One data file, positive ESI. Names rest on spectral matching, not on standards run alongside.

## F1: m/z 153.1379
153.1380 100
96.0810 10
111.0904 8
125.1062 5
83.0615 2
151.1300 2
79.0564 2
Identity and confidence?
Fragments: 125.1062 C7H13N2+, 111.0904 C6H11N2+, 96.0810 C6H10N+, 83.0615 C4H7N2+. Ion formula C9H17N2+; adduct and structure open. Class: Azepanes. (p = 0.99). Retention 728 s.

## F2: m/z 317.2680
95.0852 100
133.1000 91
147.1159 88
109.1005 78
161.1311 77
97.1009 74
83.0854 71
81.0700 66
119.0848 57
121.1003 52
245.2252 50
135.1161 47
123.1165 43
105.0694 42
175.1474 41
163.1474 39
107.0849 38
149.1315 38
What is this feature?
Ion C18H37O4+, likely [M+H]+ of C18H36O4; structure open. Class: Fatty Acyls. (p = 0.99). Retention 337 s.

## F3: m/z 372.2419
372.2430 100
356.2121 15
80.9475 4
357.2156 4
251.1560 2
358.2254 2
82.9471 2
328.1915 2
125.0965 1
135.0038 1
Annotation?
Assigned ions: 358.2254 C24H28N3+, 356.2121 C24H26N3+, 251.1560 C17H19N2+. C25H30N3, seen as [M]+. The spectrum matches Gentian violet cation, CN(C)c1ccc(C(=C2C=CC(=[N+](C)C)C=C2)c2ccc(N(C)C)cc2)cc1 (MSI level 2). Belongs to Benzenoids / Benzene and substituted derivatives. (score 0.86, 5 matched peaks). Retention 367 s.

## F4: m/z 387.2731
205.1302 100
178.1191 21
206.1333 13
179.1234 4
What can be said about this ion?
Ion formula C20H36N4NaO2+; adduct and structure open. (p = 0.98). Retention 223 s.

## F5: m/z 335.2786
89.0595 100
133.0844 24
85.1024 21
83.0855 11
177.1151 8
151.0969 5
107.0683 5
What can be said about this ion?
Ion C18H39O5+, likely [M+H]+ of C18H38O5; structure open. Class: Organooxygen compounds. (p = 0.97). Retention 393 s.
Possible structures for C18H38O5 [M+H]+ (probability): 2-[2-[2-(2-decoxyethoxy)ethoxy]ethoxy]ethanol, CCCCCCCCCCOCCOCCOCCOCCO 0.30 | 2-[2-[2-[2-(3-methylnonoxy)ethoxy]ethoxy]ethoxy]ethanol, CCCCCCC(C)CCOCCOCCOCCOCCO 0.07 | 2-[2-[2-[2-(8-methylnonoxy)ethoxy]ethoxy]ethoxy]ethanol, CC(C)CCCCCCCOCCOCCOCCOCCO 0.06 | 2-[2-[2-[2-(7-methylnonoxy)ethoxy]ethoxy]ethoxy]ethanol, CCC(C)CCCCCCOCCOCCOCCOCCO 0.03 | other 0.54

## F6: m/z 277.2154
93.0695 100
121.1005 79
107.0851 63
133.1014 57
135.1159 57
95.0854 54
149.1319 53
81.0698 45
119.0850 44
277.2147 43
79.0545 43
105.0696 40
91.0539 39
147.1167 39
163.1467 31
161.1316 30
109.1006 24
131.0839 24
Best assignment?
Fragment formulas: 121.1005 C9H13+, 93.0695 C7H9+. Ion formula C18H29O2+; adduct and structure open. (p = 1.00). Retention 371 s.

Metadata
Source given for the study: fish gut microbiome
Acquired on: maXis
Study design: Gut microbiome cultures from fish were grown with seaweed and sampled at different times. The design compares early and late time points within experiments E3, E5 and E6, with extraction and resuspension blanks and a standard mix.
Method: maXis LC-MS/MS
Material: gut microbiome culture with seaweed
Data set: Seaweed Digestion Cultures
Tags: fish, seaweed, metabolomics
Accession: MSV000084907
